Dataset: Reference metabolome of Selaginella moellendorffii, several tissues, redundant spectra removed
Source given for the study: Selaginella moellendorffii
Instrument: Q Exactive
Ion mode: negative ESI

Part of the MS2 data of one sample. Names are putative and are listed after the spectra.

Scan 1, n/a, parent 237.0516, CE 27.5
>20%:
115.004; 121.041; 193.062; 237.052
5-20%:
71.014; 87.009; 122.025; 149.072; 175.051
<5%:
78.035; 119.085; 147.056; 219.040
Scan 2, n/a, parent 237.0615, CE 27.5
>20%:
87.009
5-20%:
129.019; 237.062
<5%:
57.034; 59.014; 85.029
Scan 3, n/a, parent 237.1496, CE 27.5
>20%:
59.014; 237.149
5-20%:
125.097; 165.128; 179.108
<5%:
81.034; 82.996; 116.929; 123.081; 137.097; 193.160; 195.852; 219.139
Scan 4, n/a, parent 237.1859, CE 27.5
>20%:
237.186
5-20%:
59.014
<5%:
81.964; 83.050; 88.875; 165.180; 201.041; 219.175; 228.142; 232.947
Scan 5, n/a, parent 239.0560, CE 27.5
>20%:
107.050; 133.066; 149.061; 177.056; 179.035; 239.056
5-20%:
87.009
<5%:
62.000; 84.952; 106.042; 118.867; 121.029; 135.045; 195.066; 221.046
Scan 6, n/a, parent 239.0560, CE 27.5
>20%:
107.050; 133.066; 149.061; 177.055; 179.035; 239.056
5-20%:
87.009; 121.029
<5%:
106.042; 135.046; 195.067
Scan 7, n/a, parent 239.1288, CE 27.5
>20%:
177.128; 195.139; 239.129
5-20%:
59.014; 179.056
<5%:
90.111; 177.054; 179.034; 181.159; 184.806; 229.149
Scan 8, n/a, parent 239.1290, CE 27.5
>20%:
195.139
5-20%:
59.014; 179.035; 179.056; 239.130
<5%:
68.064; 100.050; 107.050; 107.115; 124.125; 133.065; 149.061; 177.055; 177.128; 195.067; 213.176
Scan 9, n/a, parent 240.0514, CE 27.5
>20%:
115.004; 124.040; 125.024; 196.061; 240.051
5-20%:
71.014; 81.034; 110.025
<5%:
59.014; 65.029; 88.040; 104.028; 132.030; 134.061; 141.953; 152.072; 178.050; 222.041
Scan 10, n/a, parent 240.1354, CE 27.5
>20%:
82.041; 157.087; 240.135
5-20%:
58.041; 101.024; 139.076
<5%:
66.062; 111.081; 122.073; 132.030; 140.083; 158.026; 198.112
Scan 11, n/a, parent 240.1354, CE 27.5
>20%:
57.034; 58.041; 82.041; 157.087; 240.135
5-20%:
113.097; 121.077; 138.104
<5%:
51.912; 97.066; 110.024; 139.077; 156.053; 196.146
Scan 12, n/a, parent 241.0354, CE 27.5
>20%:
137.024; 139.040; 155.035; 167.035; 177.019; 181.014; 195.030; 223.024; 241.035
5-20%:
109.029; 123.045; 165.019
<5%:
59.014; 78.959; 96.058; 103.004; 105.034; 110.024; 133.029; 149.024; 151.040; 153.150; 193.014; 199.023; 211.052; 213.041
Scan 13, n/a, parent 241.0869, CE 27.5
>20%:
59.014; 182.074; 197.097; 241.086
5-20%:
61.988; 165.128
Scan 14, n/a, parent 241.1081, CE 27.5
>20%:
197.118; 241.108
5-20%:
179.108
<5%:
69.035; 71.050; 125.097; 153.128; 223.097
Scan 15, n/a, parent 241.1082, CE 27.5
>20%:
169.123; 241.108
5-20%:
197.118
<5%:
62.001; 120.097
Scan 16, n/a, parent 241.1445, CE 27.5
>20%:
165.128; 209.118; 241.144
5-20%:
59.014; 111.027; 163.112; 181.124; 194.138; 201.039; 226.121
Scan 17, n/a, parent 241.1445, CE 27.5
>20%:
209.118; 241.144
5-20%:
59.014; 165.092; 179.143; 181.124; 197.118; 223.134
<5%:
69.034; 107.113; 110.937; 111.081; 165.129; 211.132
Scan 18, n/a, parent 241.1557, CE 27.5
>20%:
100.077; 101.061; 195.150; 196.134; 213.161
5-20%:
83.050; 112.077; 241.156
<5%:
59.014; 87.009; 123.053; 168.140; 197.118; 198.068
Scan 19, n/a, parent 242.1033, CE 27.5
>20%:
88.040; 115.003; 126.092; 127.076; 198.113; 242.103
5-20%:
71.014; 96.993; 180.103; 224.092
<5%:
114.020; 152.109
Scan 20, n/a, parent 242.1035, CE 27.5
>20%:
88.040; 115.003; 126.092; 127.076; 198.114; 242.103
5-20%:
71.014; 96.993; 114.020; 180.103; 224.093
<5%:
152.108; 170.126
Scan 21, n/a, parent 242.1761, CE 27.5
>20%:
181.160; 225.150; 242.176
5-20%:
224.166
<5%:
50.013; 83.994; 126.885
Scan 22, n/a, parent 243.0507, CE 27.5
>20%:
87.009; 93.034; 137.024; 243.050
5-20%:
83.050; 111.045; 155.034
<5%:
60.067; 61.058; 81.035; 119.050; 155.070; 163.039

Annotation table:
1 (237.0516): The ion is C10H9N2O5-. Likely class: Carboxylic acids and derivatives.
Peaks:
  m/z 71.014 C3H3O2-
  m/z 87.009 C3H3O3-
  m/z 115.004 C4H3O4-
  m/z 121.041 C6H5N2O-
  m/z 122.025 C6H4NO2-
  m/z 149.072 C8H9N2O- (C2O4 lost)
  m/z 175.051 C9H7N2O2- (CH2O3 lost)
  m/z 193.062 C9H9N2O3- (CO2 lost)
  m/z 237.052 C10H9N2O5- (precursor)
2 (237.0615): The ion is C8H13O8-.
Peaks:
  m/z 87.009 C3H3O3-
  m/z 129.019 C5H5O4-
  m/z 237.062 C8H13O8- (precursor)
Structure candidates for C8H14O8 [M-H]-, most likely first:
  3-Deoxy-manno-oct-2-ulosonic acid, O=C(O)C1(O)CC(O)C(O)C(C(O)CO)O1 0.31
  O=C(O)C(=O)CC(O)C(O)C(O)C(O)CO 0.25
  none of these 0.44
3 (237.1496): The ion is C14H21O3-.
Peaks:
  m/z 59.014 C2H3O2-
  m/z 123.081 C8H11O-
  m/z 125.097 C8H13O-
  m/z 137.097 C9H13O-
  m/z 165.128 C11H17O- (C3H4O2 lost)
  m/z 179.108 C11H15O2- (C3H6O lost)
  m/z 193.160 C13H21O- (CO2 lost)
  m/z 237.149 C14H21O3- (precursor)
4 (237.1859): Ion C15H25O2-, likely [M-H]- of C15H26O2; structure open.
Peaks:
  m/z 59.014 C2H3O2-
  m/z 83.050 C5H7O-
  m/z 219.175 C15H23O- (H2O lost)
  m/z 237.186 C15H25O2- (precursor)
5 (239.0560): C11H12O6, seen as [M-H]-. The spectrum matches Eucomic acid, OC(=O)C(O)(CC(=O)O)Cc1ccc(O)cc1 (MSI level 2). Regioisomers cannot be ruled out by MS2.
Peaks:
  m/z 87.009 C3H3O3-
  m/z 107.050 C7H7O- from *Cc1ccc(O)cc1
  m/z 121.029 C7H5O2-
  m/z 133.066 C9H9O-
  m/z 135.045 C8H7O2-
  m/z 149.061 C9H9O2- (C2H2O4 lost)
  m/z 177.056 C10H9O3- (CH2O3 lost)
  m/z 179.035 C9H7O4- from *C(O)(Cc1ccc(O)cc1)C(=O)O
  m/z 195.066 C10H11O4- (CO2 lost)
  m/z 221.046 C11H9O5- (H2O lost)
  m/z 239.056 C11H11O6- (precursor)
6 (239.0560): Neutral formula C11H12O6 ([M-H]-); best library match Eucomic acid, SMILES O=C(O)CC(O)(Cc1ccc(O)cc1)C(=O)O. Class: Phenylpropanoic acids.
Peaks:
  m/z 87.009 C3H3O3-
  m/z 107.050 C7H7O- from *Cc1ccc(O)cc1
  m/z 121.029 C7H5O2-
  m/z 133.066 C9H9O-
  m/z 135.046 C8H7O2-
  m/z 149.061 C9H9O2- (C2H2O4 lost)
  m/z 177.055 C10H9O3- (CH2O3 lost)
  m/z 179.035 C9H7O4- from *C(O)(Cc1ccc(O)cc1)C(=O)O
  m/z 195.067 C10H11O4- (CO2 lost)
  m/z 239.056 C11H11O6- (precursor)
7 (239.1288): Ion C13H19O4-, likely [M-H]- of C13H20O4; structure open.
Peaks:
  m/z 59.014 C2H3O2-
  m/z 177.128 C12H17O- (CH2O3 lost)
  m/z 195.139 C12H19O2- (CO2 lost)
  m/z 239.129 C13H19O4- (precursor)
8 (239.1290): Ion C13H19O4-, likely [M-H]- of C13H20O4; structure open.
Peaks:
  m/z 59.014 C2H3O2-
  m/z 149.061 C9H9O2- (C4H10O2 lost)
  m/z 177.055 C10H9O3- (C3H10O lost)
  m/z 177.128 C12H17O- (CH2O3 lost)
  m/z 195.139 C12H19O2- (CO2 lost)
  m/z 239.130 C13H19O4- (precursor)
9 (240.0514): The ion is C10H10NO6-. Likely class: Carboxylic acids and derivatives.
Peaks:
  m/z 71.014 C3H3O2-
  m/z 81.034 C5H5O-
  m/z 110.025 C5H4NO2-
  m/z 115.004 C4H3O4-
  m/z 124.040 C6H6NO2-
  m/z 125.024 C6H5O3-
  m/z 132.030 C4H6NO4-
  m/z 196.061 C9H10NO4- (CO2 lost)
  m/z 222.041 C10H8NO5- (H2O lost)
  m/z 240.051 C10H10NO6- (precursor)
10 (240.1354): The ion is C11H18N3O3-.
Peaks:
  m/z 82.041 C3H4N3-
  m/z 101.024 C4H5O3-
  m/z 139.076 C8H11O2-
  m/z 157.087 C8H13O3- (C3H5N3 lost)
  m/z 240.135 C11H18N3O3- (precursor)
11 (240.1354): The ion is C11H18N3O3-.
Peaks:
  m/z 57.034 C3H5O-
  m/z 82.041 C3H4N3-
  m/z 97.066 C6H9O-
  m/z 110.024 C5H4NO2-
  m/z 113.097 C7H13O-
  m/z 121.077 C7H9N2-
  m/z 138.104 C7H12N3-
  m/z 139.077 C8H11O2-
  m/z 157.087 C8H13O3- (C3H5N3 lost)
  m/z 240.135 C11H18N3O3- (precursor)
12 (241.0354): The ion is C10H9O7-.
Peaks:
  m/z 109.029 C6H5O2-
  m/z 123.045 C7H7O2-
  m/z 133.029 C8H5O2-
  m/z 137.024 C7H5O3-
  m/z 139.040 C7H7O3-
  m/z 151.040 C8H7O3- (C2H2O4 lost)
  m/z 155.035 C7H7O4- (C3H2O3 lost)
  m/z 165.019 C8H5O4- (C2H4O3 lost)
  m/z 167.035 C8H7O4- (C2H2O3 lost)
  m/z 177.019 C9H5O4- (CH2O2 + H2O lost)
  m/z 181.014 C8H5O5- (C2H4O2 lost)
  m/z 195.030 C9H7O5- (CH2O2 lost)
  m/z 223.024 C10H7O6- (H2O lost)
  m/z 241.035 C10H9O7- (precursor)
13 (241.0869): The ion is C15H13O3-.
Peaks:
  m/z 59.014 C2H3O2-
  m/z 182.074 C13H10O-•
  m/z 197.097 C14H13O- (CO2 lost)
  m/z 241.086 C15H13O3- (precursor)
14 (241.1081): Ion C12H17O5-, likely [M-H]- of C12H18O5; structure open.
Peaks:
  m/z 71.050 C4H7O-
  m/z 179.108 C11H15O2- (CH2O3 lost)
  m/z 197.118 C11H17O3- (CO2 lost)
  m/z 241.108 C12H17O5- (precursor)
15 (241.1082): Ion C12H17O5-, likely [M-H]- of C12H18O5; structure open.
Peaks:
  m/z 169.123 C10H17O2- (C2O3 lost)
  m/z 197.118 C11H17O3- (CO2 lost)
  m/z 241.108 C12H17O5- (precursor)
16 (241.1445): The ion is C13H21O4-.
Peaks:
  m/z 59.014 C2H3O2-
  m/z 165.128 C11H17O- (C2H4O3 lost)
  m/z 181.124 C11H17O2- (C2H4O2 lost)
  m/z 209.118 C12H17O3- (CH4O lost)
  m/z 226.121 C12H18O4-•
  m/z 241.144 C13H21O4- (precursor)
17 (241.1445): The ion is C13H21O4-.
Peaks:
  m/z 59.014 C2H3O2-
  m/z 69.034 C4H5O-
  m/z 165.092 C10H13O2- (C3H8O2 lost)
  m/z 165.129 C11H17O- (C2H4O3 lost)
  m/z 181.124 C11H17O2- (C2H4O2 lost)
  m/z 197.118 C11H17O3- (C2H4O lost)
  m/z 209.118 C12H17O3- (CH4O lost)
  m/z 223.134 C13H19O3- (H2O lost)
  m/z 241.144 C13H21O4- (precursor)
18 (241.1557): The ion is C12H21N2O3-.
Peaks:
  m/z 83.050 C5H7O-
  m/z 100.077 C5H10NO-
  m/z 101.061 C5H9O2-
  m/z 112.077 C6H10NO-
  m/z 195.150 C11H19N2O- (CH2O2 lost)
  m/z 196.134 C11H18NO2- (CH3NO lost)
  m/z 213.161 C11H21N2O2- (CO lost)
  m/z 241.156 C12H21N2O3- (precursor)
19 (242.1033): The ion is C11H16NO5-. Likely class: Carboxylic acids and derivatives.
Peaks:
  m/z 71.014 C3H3O2-
  m/z 88.040 C3H6NO2-
  m/z 96.993 C4HO3-
  m/z 115.003 C4H3O4-
  m/z 126.092 C7H12NO-
  m/z 127.076 C7H11O2-
  m/z 180.103 C10H14NO2- (CH2O3 lost)
  m/z 198.113 C10H16NO3- (CO2 lost)
  m/z 242.103 C11H16NO5- (precursor)
20 (242.1035): The ion is C11H16NO5-. Likely class: Carboxylic acids and derivatives.
Peaks:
  m/z 71.014 C3H3O2-
  m/z 88.040 C3H6NO2-
  m/z 96.993 C4HO3-
  m/z 114.020 C4H4NO3-
  m/z 115.003 C4H3O4-
  m/z 126.092 C7H12NO-
  m/z 127.076 C7H11O2-
  m/z 180.103 C10H14NO2- (CH2O3 lost)
  m/z 198.114 C10H16NO3- (CO2 lost)
  m/z 224.093 C11H14NO4- (H2O lost)
  m/z 242.103 C11H16NO5- (precursor)
21 (242.1761): Ion C13H24NO3-, likely [M-H]- of C13H25NO3; structure open. Likely class: Fatty Acyls.
Peaks:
  m/z 181.160 C12H21O- (CH3NO2 lost)
  m/z 224.166 C13H22NO2- (H2O lost)
  m/z 225.150 C13H21O3- (NH3 lost)
  m/z 242.176 C13H24NO3- (precursor)
Structure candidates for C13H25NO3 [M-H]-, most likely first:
  13-amino-13-oxotridecanoic acid, NC(=O)CCCCCCCCCCCC(=O)O (in silico) 0.17
  none of these 0.83
22 (243.0507): Ion C10H11O7-, likely [M-H]- of C10H12O7; structure open.
Peaks:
  m/z 83.050 C5H7O-
  m/z 87.009 C3H3O3-
  m/z 93.034 C6H5O-
  m/z 111.045 C6H7O2-
  m/z 137.024 C7H5O3-
  m/z 155.034 C7H7O4- (C3H4O3 lost)
  m/z 243.050 C10H11O7- (precursor)
Structure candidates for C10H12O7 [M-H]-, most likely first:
  C=C(OC1CC(C(=O)O)=CC(O)C1O)C(=O)O 0.43
  CC1(C(=O)O)OC2C=C(C(=O)O)CC(O)C2O1 (in silico) 0.05
  C=C(OC1C(O)CC=C(C(=O)O)C1O)C(=O)O 0.04
  none of these 0.48
